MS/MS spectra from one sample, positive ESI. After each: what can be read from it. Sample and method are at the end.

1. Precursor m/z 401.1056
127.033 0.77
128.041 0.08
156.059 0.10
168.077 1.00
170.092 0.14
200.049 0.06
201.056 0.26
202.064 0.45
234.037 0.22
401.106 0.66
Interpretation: Ion C14H21N6O4S2+, likely [M+H]+ of C14H20N6O4S2; structure open. Class: Carboxylic acids and derivatives. Confidence 0.95. Retention time: 1.2 min.
Candidates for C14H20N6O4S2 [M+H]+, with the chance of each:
ovothiol A disulfide, Cn1cnc(SSc2ncn(C)c2CC(N)C(=O)O)c1CC(N)C(=O)O 44%
Cn1cnc(CC(N)C(=O)O)c1SSc1c(CC(N)C(=O)O)ncn1C 14%
not listed 42%
Peak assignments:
127.033 = C5H7N2S+
156.059 = C6H10N3S+
168.077 = C7H10N3O2+
170.092 = C7H12N3O2+
200.049 = C7H10N3O2S+
202.064 = C7H12N3O2S+ (loss of C7H9N3O2S)
234.037 = C7H12N3O2S2+ (loss of C7H9N3O2)
401.106 = C14H21N6O4S2+ (precursor)

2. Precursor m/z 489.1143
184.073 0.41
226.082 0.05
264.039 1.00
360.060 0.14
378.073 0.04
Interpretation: C14H26N4O11P2, seen as [M+H]+. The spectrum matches Citicoline, C[N+](C)(C)CCOP(=O)([O-])OP(=O)(O)OCC1OC(n2ccc(N)nc2=O)C(O)C1O (MSI level 2). Stereochemistry is not determined. Belongs to Nucleosides, nucleotides, and analogues > Pyrimidine nucleotides. Retention time: 1.3 min.
Peak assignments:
184.073 = C5H15NO4P+ phosphocholine head group
360.060 = C12H15N3O8P+ (loss of C2H12NO3P)
378.073 = C10H22NO10P2+ (loss of C4H5N3O)

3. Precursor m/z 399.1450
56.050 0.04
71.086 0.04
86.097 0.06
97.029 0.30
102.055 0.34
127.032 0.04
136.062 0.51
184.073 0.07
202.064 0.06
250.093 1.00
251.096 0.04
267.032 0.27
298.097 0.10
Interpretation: C15H22N6O5S, [M+H]+: S-adenosyl-L-methionine or an isomer (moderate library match). c12ncn(C3OC(C[S+](C)CCC(N)C(=O)[O-])C(O)C3O)c1ncnc2N. Class: Nucleosides, nucleotides, and analogues > 5-deoxyribonucleosides. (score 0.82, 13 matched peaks). Retention time: 1.3 min.
Peak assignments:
56.050 = C3H6N+
71.086 = C5H11+
97.029 = C5H5O2+
102.055 = C4H8NO2+
250.093 = C10H12N5O3+ (loss of C5H11NO2S)
298.097 = C11H16N5O3S+ (loss of C4H7NO2)

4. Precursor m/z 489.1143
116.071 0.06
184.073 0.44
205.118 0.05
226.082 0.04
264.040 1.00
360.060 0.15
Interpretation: Level 2: Citicoline | C14H26N4O11P2 | [M+H]+ | C[N+](C)(C)CCOP(=O)([O-])OP(=O)(O)OCC1OC(n2ccc(N)nc2=O)C(O)C1O. Retention time: 1.1 min.
Peak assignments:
184.073 = C5H15NO4P+ phosphocholine head group
226.082 = C9H12N3O4+ (*CC1OC(n2ccc(N)nc2=O)C(O)C1O)
360.060 = C12H15N3O8P+ (loss of C2H12NO3P)

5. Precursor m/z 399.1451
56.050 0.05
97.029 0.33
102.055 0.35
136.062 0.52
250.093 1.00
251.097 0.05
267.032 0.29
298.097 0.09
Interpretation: Neutral formula C15H22N6O5S ([M+H]+); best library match S-adenosyl-L-methionine, SMILES C[S+](CCC(N)C(=O)[O-])CC1OC(n2cnc3c(N)ncnc32)C(O)C1O. Regioisomers cannot be ruled out by MS2. Class: 5-deoxyribonucleosides. Retention time: 1.1 min.
Peak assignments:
56.050 = C3H6N+
97.029 = C5H5O2+
102.055 = C4H8NO2+
250.093 = C10H12N5O3+ (*CC1OC(n2cnc3c(N)ncnc32)C(O)C1O)
298.097 = C11H16N5O3S+ (loss of C4H7NO2)

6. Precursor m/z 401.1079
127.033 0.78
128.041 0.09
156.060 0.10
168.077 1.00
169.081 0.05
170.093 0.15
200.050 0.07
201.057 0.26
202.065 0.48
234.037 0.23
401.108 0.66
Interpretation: Ion C14H21N6O4S2+, likely [M+H]+ of C14H20N6O4S2; structure open. Class: Carboxylic acids and derivatives. Confidence 0.95. Retention time: 0.9 min.
Candidates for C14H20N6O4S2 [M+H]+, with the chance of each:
ovothiol A disulfide, Cn1cnc(SSc2ncn(C)c2CC(N)C(=O)O)c1CC(N)C(=O)O 44%
Cn1cnc(CC(N)C(=O)O)c1SSc1c(CC(N)C(=O)O)ncn1C 14%
not listed 42%
Peak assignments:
127.033 = C5H7N2S+
156.060 = C6H10N3S+
168.077 = C7H10N3O2+
170.093 = C7H12N3O2+
200.050 = C7H10N3O2S+
201.057 = C7H11N3O2S+•
202.065 = C7H12N3O2S+ (loss of C7H9N3O2S)
234.037 = C7H12N3O2S2+ (loss of C7H9N3O2)
401.108 = C14H21N6O4S2+ (precursor)

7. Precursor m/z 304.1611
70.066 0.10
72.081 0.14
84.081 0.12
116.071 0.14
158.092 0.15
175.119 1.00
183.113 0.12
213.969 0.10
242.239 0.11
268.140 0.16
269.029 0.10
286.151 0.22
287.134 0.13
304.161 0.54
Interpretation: Ion C11H22N5O5+, likely [M+H]+ of C11H21N5O5; structure open. Class: Carboxylic acids and derivatives. Confidence 0.95. Retention time: 1.1 min.
Candidates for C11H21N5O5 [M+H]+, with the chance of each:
gamma-Glutamylarginine, N=C(N)NCCCC(NC(=O)CCC(N)C(=O)O)C(=O)O 45%
not listed 55%
Peak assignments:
70.066 = C4H8N+
72.081 = C4H10N+
84.081 = C5H10N+
116.071 = C5H10NO2+ (loss of C6H12N4O3)
158.092 = C6H12N3O2+ (loss of C5H10N2O3)
175.119 = C6H15N4O2+ (loss of C5H7NO3)
183.113 = C9H15N2O2+ (loss of C2H7N3O3)
268.140 = C11H18N5O3+ (loss of 2 H2O)
286.151 = C11H20N5O4+ (loss of H2O)
304.161 = C11H22N5O5+ (precursor)

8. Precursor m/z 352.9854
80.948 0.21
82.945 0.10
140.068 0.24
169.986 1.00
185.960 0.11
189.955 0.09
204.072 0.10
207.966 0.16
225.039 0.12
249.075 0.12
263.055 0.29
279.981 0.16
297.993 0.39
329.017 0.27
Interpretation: No confident match or formula. Retention time: 0.6 min.

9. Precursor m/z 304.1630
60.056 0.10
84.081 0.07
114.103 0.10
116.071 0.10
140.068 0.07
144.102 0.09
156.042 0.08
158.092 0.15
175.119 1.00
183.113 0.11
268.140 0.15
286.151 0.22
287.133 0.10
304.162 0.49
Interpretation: Ion C11H22N5O5+, likely [M+H]+ of C11H21N5O5; structure open. Class: Carboxylic acids and derivatives. Confidence 0.95. Retention time: 0.8 min.
Candidates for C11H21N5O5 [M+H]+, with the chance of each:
gamma-Glutamylarginine, N=C(N)NCCCC(NC(=O)CCC(N)C(=O)O)C(=O)O 45%
not listed 55%
Peak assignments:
84.081 = C5H10N+
114.103 = C5H12N3+ (loss of C6H10N2O5)
116.071 = C5H10NO2+ (loss of C6H12N4O3)
144.102 = C7H14NO2+ (loss of C4H8N4O3)
158.092 = C6H12N3O2+ (loss of C5H10N2O3)
175.119 = C6H15N4O2+ (loss of C5H7NO3)
183.113 = C9H15N2O2+ (loss of C2H7N3O3)
268.140 = C11H18N5O3+ (loss of 2 H2O)
304.162 = C11H22N5O5+ (precursor)

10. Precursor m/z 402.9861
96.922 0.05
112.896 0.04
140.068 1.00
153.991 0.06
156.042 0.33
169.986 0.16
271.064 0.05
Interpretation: Unassigned. Retention time: 0.7 min.

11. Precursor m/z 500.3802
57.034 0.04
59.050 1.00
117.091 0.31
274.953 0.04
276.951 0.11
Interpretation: [M+NH4]+ of C24H50O9: PPG (8), CC(O)COC(C)COC(C)COC(C)COC(C)COC(C)COC(C)COC(C)CO, or an isomer much like it. Confidence 0.96. Retention time: 0.6 min.
Candidates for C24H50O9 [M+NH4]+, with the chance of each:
PPG (8), CC(O)COC(C)COC(C)COC(C)COC(C)COC(C)COC(C)COC(C)CO 36%
CC(O)COC(C)COC(C)COC(C)COCC(C)OCC(C)OCC(C)OCC(C)O 10%
not listed 54%
Peak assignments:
57.034 = C3H5O+
59.050 = C3H7O+
117.091 = C6H13O2+

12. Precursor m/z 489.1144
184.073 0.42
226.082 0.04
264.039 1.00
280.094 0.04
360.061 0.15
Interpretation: Neutral formula C14H26N4O11P2 ([M+H]+); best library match Citicoline, SMILES C[N+](C)(C)CCOP(=O)([O-])OP(=O)(O)OCC1OC(n2ccc(N)nc2=O)C(O)C1O. Retention time: 1.2 min.
Peak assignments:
184.073 = C5H15NO4P+ phosphocholine head group
360.061 = C12H15N3O8P+ (loss of C2H12NO3P)

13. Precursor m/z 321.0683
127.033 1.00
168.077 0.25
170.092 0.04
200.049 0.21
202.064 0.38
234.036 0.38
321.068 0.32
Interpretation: Ion C10H17N4O4S2+, likely [M+H]+ of C10H16N4O4S2; structure open. Class: Carboxylic acids and derivatives. Confidence 0.91. Retention time: 1.1 min.
Candidates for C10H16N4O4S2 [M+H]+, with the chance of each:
Cn1cnc(SSCC(N)C(=O)O)c1CC(N)C(=O)O (in silico) 21%
not listed 79%
Peak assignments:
127.033 = C5H7N2S+ (loss of C5H10N2O4S)
168.077 = C7H10N3O2+ (loss of C3H7NO2S2)
170.092 = C7H12N3O2+ (loss of C3H5NO2S2)
200.049 = C7H10N3O2S+ (loss of C3H7NO2S)
202.064 = C7H12N3O2S+ (loss of C3H5NO2S)
234.036 = C7H12N3O2S2+ (loss of C3H5NO2)
321.068 = C10H17N4O4S2+ (precursor)

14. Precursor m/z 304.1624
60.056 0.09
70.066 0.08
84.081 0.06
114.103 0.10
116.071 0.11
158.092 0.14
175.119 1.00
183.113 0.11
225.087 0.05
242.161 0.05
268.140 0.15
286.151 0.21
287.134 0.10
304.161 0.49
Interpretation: Ion C11H22N5O5+, likely [M+H]+ of C11H21N5O5; structure open. Class: Carboxylic acids and derivatives. Confidence 0.97. Retention time: 0.9 min.
Candidates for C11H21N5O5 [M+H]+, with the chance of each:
gamma-Glutamylarginine, N=C(N)NCCCC(NC(=O)CCC(N)C(=O)O)C(=O)O 45%
not listed 55%
Peak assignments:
70.066 = C4H8N+
84.081 = C5H10N+
114.103 = C5H12N3+ (loss of C6H10N2O5)
116.071 = C5H10NO2+ (loss of C6H12N4O3)
158.092 = C6H12N3O2+ (loss of C5H10N2O3)
175.119 = C6H15N4O2+ (loss of C5H7NO3)
183.113 = C9H15N2O2+ (loss of C2H7N3O3)
242.161 = C10H20N5O2+ (loss of CH2O3)
268.140 = C11H18N5O3+ (loss of 2 H2O)
304.161 = C11H22N5O5+ (precursor)

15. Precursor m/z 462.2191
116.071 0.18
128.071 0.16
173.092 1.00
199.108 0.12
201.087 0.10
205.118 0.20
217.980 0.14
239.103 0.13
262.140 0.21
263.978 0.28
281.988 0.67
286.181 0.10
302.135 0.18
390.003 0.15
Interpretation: Ion C18H32N5O9+, likely [M+H]+ of C18H31N5O9; structure open. Class: Carboxylic acids and derivatives. Confidence 0.94. Retention time: 1.1 min.
Candidates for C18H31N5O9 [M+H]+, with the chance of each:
Ala-gamma-Glu-meso-Dap-Ala, CC(N)C(=O)NC(CCC(=O)NC(CCCC(N)C(=O)O)C(=O)NC(C)C(=O)O)C(=O)O 49%
not listed 51%
Peak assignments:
116.071 = C5H10NO2+
128.071 = C6H10NO2+
173.092 = C7H13N2O3+
199.108 = C9H15N2O3+
201.087 = C8H13N2O4+
205.118 = C8H17N2O4+
239.103 = C11H15N2O4+
262.140 = C10H20N3O5+
302.135 = C12H20N3O6+ (loss of C6H12N2O3)

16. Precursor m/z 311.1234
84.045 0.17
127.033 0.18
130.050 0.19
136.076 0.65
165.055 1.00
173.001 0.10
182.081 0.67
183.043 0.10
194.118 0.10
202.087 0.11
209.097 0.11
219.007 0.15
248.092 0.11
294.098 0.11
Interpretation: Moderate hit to Glutamyltyrosine, N(=C(O)CCC(N)C(=O)O)C(Cc1ccc(O)cc1)C(=O)O; C14H18N2O6 as [M+H]+. The formula is firmer than the structure. (Organic acids and derivatives / Carboxylic acids and derivatives). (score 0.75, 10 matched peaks). Retention time: 1.0 min.
Peak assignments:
84.045 = C4H6NO+
130.050 = C5H8NO3+ (loss of C9H11NO3)
136.076 = C8H10NO+ (loss of C6H9NO5)
165.055 = C9H9O3+ (loss of C5H10N2O3)
182.081 = C9H12NO3+ (loss of C5H7NO3)
202.087 = C12H12NO2+ (loss of C2H7NO4)
248.092 = C13H14NO4+ (loss of CH5NO2)
294.098 = C14H16NO6+ (loss of NH3)

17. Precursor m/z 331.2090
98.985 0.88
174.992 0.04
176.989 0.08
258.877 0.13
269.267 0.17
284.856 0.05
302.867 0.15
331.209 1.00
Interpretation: Ion C15H32NaO6+, likely [M+Na]+ of C15H32O6; structure open. Class: Organooxygen compounds. Another ion of the same compound would help confirm this. Confidence 0.91. Retention time: 0.5 min.

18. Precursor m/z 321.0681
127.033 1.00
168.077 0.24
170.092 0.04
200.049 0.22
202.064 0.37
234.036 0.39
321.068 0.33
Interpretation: Ion C10H17N4O4S2+, likely [M+H]+ of C10H16N4O4S2; structure open. Confidence 0.91. Retention time: 1.0 min.
Candidates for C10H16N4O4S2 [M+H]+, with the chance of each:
Cn1cnc(SSCC(N)C(=O)O)c1CC(N)C(=O)O (in silico) 21%
not listed 79%
Peak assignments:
127.033 = C5H7N2S+ (loss of C5H10N2O4S)
168.077 = C7H10N3O2+ (loss of C3H7NO2S2)
170.092 = C7H12N3O2+ (loss of C3H5NO2S2)
200.049 = C7H10N3O2S+ (loss of C3H7NO2S)
202.064 = C7H12N3O2S+ (loss of C3H5NO2S)
234.036 = C7H12N3O2S2+ (loss of C3H5NO2)
321.068 = C10H17N4O4S2+ (precursor)

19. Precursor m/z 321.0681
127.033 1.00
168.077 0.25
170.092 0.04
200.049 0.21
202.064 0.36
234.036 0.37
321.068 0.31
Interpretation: Ion C10H17N4O4S2+, likely [M+H]+ of C10H16N4O4S2; structure open. Class: Carboxylic acids and derivatives. Confidence 0.91. Retention time: 1.2 min.
Candidates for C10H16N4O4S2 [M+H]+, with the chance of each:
Cn1cnc(SSCC(N)C(=O)O)c1CC(N)C(=O)O (in silico) 21%
not listed 79%
Peak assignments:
127.033 = C5H7N2S+ (loss of C5H10N2O4S)
168.077 = C7H10N3O2+ (loss of C3H7NO2S2)
170.092 = C7H12N3O2+ (loss of C3H5NO2S2)
200.049 = C7H10N3O2S+ (loss of C3H7NO2S)
202.064 = C7H12N3O2S+ (loss of C3H5NO2S)
234.036 = C7H12N3O2S2+ (loss of C3H5NO2)
321.068 = C10H17N4O4S2+ (precursor)

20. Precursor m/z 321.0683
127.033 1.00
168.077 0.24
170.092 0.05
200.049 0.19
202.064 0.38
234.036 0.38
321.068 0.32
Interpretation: Ion C10H17N4O4S2+, likely [M+H]+ of C10H16N4O4S2; structure open. Class: Carboxylic acids and derivatives. Confidence 0.91. Retention time: 1.4 min.
Candidates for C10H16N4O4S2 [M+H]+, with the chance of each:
Cn1cnc(SSCC(N)C(=O)O)c1CC(N)C(=O)O (in silico) 21%
not listed 79%
Peak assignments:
127.033 = C5H7N2S+ (loss of C5H10N2O4S)
168.077 = C7H10N3O2+ (loss of C3H7NO2S2)
170.092 = C7H12N3O2+ (loss of C3H5NO2S2)
200.049 = C7H10N3O2S+ (loss of C3H7NO2S)
202.064 = C7H12N3O2S+ (loss of C3H5NO2S)
234.036 = C7H12N3O2S2+ (loss of C3H5NO2)
321.068 = C10H17N4O4S2+ (precursor)

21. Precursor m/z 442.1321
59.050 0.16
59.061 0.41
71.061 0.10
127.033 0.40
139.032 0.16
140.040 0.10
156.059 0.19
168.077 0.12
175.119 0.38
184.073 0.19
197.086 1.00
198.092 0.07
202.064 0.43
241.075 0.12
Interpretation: Ion formula C16H24N7O4S2+; adduct and structure open. Another ion of the same compound would help confirm this. Confidence 0.92. Retention time: 1.0 min.
Peak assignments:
59.050 = C3H7O+
59.061 = C2H7N2+
71.061 = C3H7N2+
127.033 = C5H7N2S+
139.032 = C6H7N2S+
156.059 = C6H10N3S+
168.077 = C7H10N3O2+
175.119 = C6H15N4O2+
202.064 = C7H12N3O2S+
241.075 = C9H13N4O2S+

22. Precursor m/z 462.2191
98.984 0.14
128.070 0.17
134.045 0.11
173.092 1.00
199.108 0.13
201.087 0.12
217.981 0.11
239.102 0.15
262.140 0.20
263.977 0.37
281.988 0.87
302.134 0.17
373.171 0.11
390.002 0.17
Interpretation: Ion C18H32N5O9+, likely [M+H]+ of C18H31N5O9; structure open. Class: Carboxylic acids and derivatives. Confidence 0.96. Retention time: 1.4 min.
Candidates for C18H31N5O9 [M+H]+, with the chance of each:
Ala-gamma-Glu-meso-Dap-Ala, CC(N)C(=O)NC(CCC(=O)NC(CCCC(N)C(=O)O)C(=O)NC(C)C(=O)O)C(=O)O 49%
not listed 51%
Peak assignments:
128.070 = C6H10NO2+
134.045 = C4H8NO4+
173.092 = C7H13N2O3+
199.108 = C9H15N2O3+
201.087 = C8H13N2O4+
239.102 = C9H13N5O3+•
262.140 = C10H20N3O5+

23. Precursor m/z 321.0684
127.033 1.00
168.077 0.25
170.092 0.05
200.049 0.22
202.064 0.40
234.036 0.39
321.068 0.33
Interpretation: Ion C10H17N4O4S2+, likely [M+H]+ of C10H16N4O4S2; structure open. Class: Carboxylic acids and derivatives. Confidence 0.91. Retention time: 0.9 min.
Candidates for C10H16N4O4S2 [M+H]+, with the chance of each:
Cn1cnc(SSCC(N)C(=O)O)c1CC(N)C(=O)O (in silico) 21%
not listed 79%
Peak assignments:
127.033 = C5H7N2S+ (loss of C5H10N2O4S)
168.077 = C7H10N3O2+ (loss of C3H7NO2S2)
170.092 = C7H12N3O2+ (loss of C3H5NO2S2)
200.049 = C7H10N3O2S+ (loss of C3H7NO2S)
202.064 = C7H12N3O2S+ (loss of C3H5NO2S)
234.036 = C7H12N3O2S2+ (loss of C3H5NO2)
321.068 = C10H17N4O4S2+ (precursor)

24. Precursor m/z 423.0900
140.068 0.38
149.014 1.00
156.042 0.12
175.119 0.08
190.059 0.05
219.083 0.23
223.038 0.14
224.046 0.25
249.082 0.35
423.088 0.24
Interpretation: Unassigned. Retention time: 0.8 min.

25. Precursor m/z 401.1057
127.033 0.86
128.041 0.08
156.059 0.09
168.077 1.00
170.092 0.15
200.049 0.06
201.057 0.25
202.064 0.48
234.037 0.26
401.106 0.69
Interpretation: Ion C14H21N6O4S2+, likely [M+H]+ of C14H20N6O4S2; structure open. Class: Carboxylic acids and derivatives. Confidence 0.95. Retention time: 1.1 min.
Candidates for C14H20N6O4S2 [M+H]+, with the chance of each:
ovothiol A disulfide, Cn1cnc(SSc2ncn(C)c2CC(N)C(=O)O)c1CC(N)C(=O)O 44%
Cn1cnc(CC(N)C(=O)O)c1SSc1c(CC(N)C(=O)O)ncn1C 14%
not listed 42%
Peak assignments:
127.033 = C5H7N2S+
156.059 = C6H10N3S+
168.077 = C7H10N3O2+
170.092 = C7H12N3O2+
200.049 = C7H10N3O2S+
202.064 = C7H12N3O2S+ (loss of C7H9N3O2S)
234.037 = C7H12N3O2S2+ (loss of C7H9N3O2)
401.106 = C14H21N6O4S2+ (precursor)

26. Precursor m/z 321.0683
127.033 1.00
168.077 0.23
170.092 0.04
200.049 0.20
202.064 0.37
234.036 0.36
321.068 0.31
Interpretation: Ion C10H17N4O4S2+, likely [M+H]+ of C10H16N4O4S2; structure open. Class: Carboxylic acids and derivatives. Confidence 0.91. Retention time: 1.3 min.
Candidates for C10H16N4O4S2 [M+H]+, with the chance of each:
Cn1cnc(SSCC(N)C(=O)O)c1CC(N)C(=O)O (in silico) 21%
not listed 79%
Peak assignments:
127.033 = C5H7N2S+ (loss of C5H10N2O4S)
168.077 = C7H10N3O2+ (loss of C3H7NO2S2)
170.092 = C7H12N3O2+ (loss of C3H5NO2S2)
200.049 = C7H10N3O2S+ (loss of C3H7NO2S)
202.064 = C7H12N3O2S+ (loss of C3H5NO2S)
234.036 = C7H12N3O2S2+ (loss of C3H5NO2)
321.068 = C10H17N4O4S2+ (precursor)

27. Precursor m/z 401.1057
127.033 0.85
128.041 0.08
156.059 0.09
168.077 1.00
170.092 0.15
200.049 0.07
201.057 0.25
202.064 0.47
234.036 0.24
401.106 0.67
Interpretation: Ion C14H21N6O4S2+, likely [M+H]+ of C14H20N6O4S2; structure open. Confidence 0.95. Retention time: 1.2 min.
Candidates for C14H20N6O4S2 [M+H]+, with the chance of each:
ovothiol A disulfide, Cn1cnc(SSc2ncn(C)c2CC(N)C(=O)O)c1CC(N)C(=O)O 44%
Cn1cnc(CC(N)C(=O)O)c1SSc1c(CC(N)C(=O)O)ncn1C 14%
not listed 42%
Peak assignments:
127.033 = C5H7N2S+
156.059 = C6H10N3S+
168.077 = C7H10N3O2+
170.092 = C7H12N3O2+
200.049 = C7H10N3O2S+
202.064 = C7H12N3O2S+ (loss of C7H9N3O2S)
234.036 = C7H12N3O2S2+ (loss of C7H9N3O2)
401.106 = C14H21N6O4S2+ (precursor)

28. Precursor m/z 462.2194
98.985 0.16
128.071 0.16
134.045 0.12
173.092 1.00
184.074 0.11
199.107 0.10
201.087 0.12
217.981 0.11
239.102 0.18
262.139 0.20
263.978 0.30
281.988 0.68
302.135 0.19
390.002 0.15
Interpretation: Ion C18H32N5O9+, likely [M+H]+ of C18H31N5O9; structure open. Class: Carboxylic acids and derivatives. Confidence 0.96. Retention time: 1.3 min.
Candidates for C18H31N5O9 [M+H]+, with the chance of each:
Ala-gamma-Glu-meso-Dap-Ala, CC(N)C(=O)NC(CCC(=O)NC(CCCC(N)C(=O)O)C(=O)NC(C)C(=O)O)C(=O)O 49%
not listed 51%
Peak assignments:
128.071 = C6H10NO2+
134.045 = C4H8NO4+
173.092 = C7H13N2O3+
201.087 = C8H13N2O4+
302.135 = C12H20N3O6+ (loss of C6H12N2O3)

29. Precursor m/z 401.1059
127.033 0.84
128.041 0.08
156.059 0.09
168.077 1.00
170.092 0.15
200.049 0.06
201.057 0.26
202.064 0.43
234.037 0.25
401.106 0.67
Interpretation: Ion C14H21N6O4S2+, likely [M+H]+ of C14H20N6O4S2; structure open. Class: Carboxylic acids and derivatives. Confidence 0.95. Retention time: 1.0 min.
Candidates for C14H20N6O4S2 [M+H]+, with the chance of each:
ovothiol A disulfide, Cn1cnc(SSc2ncn(C)c2CC(N)C(=O)O)c1CC(N)C(=O)O 44%
Cn1cnc(CC(N)C(=O)O)c1SSc1c(CC(N)C(=O)O)ncn1C 14%
not listed 42%
Peak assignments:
127.033 = C5H7N2S+
156.059 = C6H10N3S+
168.077 = C7H10N3O2+
170.092 = C7H12N3O2+
200.049 = C7H10N3O2S+
202.064 = C7H12N3O2S+ (loss of C7H9N3O2S)
234.037 = C7H12N3O2S2+ (loss of C7H9N3O2)
401.106 = C14H21N6O4S2+ (precursor)

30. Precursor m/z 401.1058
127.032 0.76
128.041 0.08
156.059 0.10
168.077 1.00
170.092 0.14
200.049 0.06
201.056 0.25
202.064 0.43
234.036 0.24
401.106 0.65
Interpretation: Ion C14H21N6O4S2+, likely [M+H]+ of C14H20N6O4S2; structure open. Class: Carboxylic acids and derivatives. Confidence 0.95. Retention time: 1.3 min.
Candidates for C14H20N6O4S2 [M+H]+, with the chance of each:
ovothiol A disulfide, Cn1cnc(SSc2ncn(C)c2CC(N)C(=O)O)c1CC(N)C(=O)O 44%
Cn1cnc(CC(N)C(=O)O)c1SSc1c(CC(N)C(=O)O)ncn1C 14%
not listed 42%
Peak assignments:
127.032 = C5H7N2S+
156.059 = C6H10N3S+
168.077 = C7H10N3O2+
170.092 = C7H12N3O2+
200.049 = C7H10N3O2S+
202.064 = C7H12N3O2S+ (loss of C7H9N3O2S)
234.036 = C7H12N3O2S2+ (loss of C7H9N3O2)
401.106 = C14H21N6O4S2+ (precursor)

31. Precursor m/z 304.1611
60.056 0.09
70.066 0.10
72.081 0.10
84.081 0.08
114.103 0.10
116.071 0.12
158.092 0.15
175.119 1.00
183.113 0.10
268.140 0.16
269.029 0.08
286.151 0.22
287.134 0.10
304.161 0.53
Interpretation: Ion C11H22N5O5+, likely [M+H]+ of C11H21N5O5; structure open. Class: Carboxylic acids and derivatives. Confidence 0.96. Retention time: 1.0 min.
Candidates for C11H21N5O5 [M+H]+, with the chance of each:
gamma-Glutamylarginine, N=C(N)NCCCC(NC(=O)CCC(N)C(=O)O)C(=O)O 45%
not listed 55%
Peak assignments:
70.066 = C4H8N+
72.081 = C4H10N+
84.081 = C5H10N+
114.103 = C5H12N3+ (loss of C6H10N2O5)
116.071 = C5H10NO2+ (loss of C6H12N4O3)
158.092 = C6H12N3O2+ (loss of C5H10N2O3)
175.119 = C6H15N4O2+ (loss of C5H7NO3)
183.113 = C9H15N2O2+ (loss of C2H7N3O3)
304.161 = C11H22N5O5+ (precursor)

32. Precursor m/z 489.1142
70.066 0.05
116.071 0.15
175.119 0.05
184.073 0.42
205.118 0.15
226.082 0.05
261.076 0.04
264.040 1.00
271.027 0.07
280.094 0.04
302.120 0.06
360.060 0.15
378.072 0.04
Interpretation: [M+H]+ of C14H26N4O11P2. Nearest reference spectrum Citicoline, C[N+](C)(C)CCOP(=O)([O-])OP(=O)(O)OCC1OC(n2ccc(N)nc2=O)C(O)C1O; the fit is partial, so an isomer is as likely. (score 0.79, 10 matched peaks). Retention time: 1.0 min.
Peak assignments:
184.073 = C5H15NO4P+
226.082 = C9H12N3O4+
280.094 = C12H14N3O5+
360.060 = C12H15N3O8P+ (loss of C2H12NO3P)

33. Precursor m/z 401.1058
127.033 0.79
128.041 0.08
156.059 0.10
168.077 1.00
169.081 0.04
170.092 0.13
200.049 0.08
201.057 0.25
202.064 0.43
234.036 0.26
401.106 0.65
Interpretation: Ion C14H21N6O4S2+, likely [M+H]+ of C14H20N6O4S2; structure open. Class: Carboxylic acids and derivatives. Confidence 0.95. Retention time: 1.4 min.
Candidates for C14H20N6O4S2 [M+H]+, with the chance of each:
ovothiol A disulfide, Cn1cnc(SSc2ncn(C)c2CC(N)C(=O)O)c1CC(N)C(=O)O 44%
Cn1cnc(CC(N)C(=O)O)c1SSc1c(CC(N)C(=O)O)ncn1C 14%
not listed 42%
Peak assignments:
127.033 = C5H7N2S+
156.059 = C6H10N3S+
168.077 = C7H10N3O2+
170.092 = C7H12N3O2+
200.049 = C7H10N3O2S+
202.064 = C7H12N3O2S+ (loss of C7H9N3O2S)
234.036 = C7H12N3O2S2+ (loss of C7H9N3O2)
401.106 = C14H21N6O4S2+ (precursor)

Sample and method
Source: Bathymodiolus childressi
MS platform: Q Exactive
Preparation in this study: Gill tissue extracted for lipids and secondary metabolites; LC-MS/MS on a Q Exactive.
Material: gill tissue
Study: Bathymodiolus comp
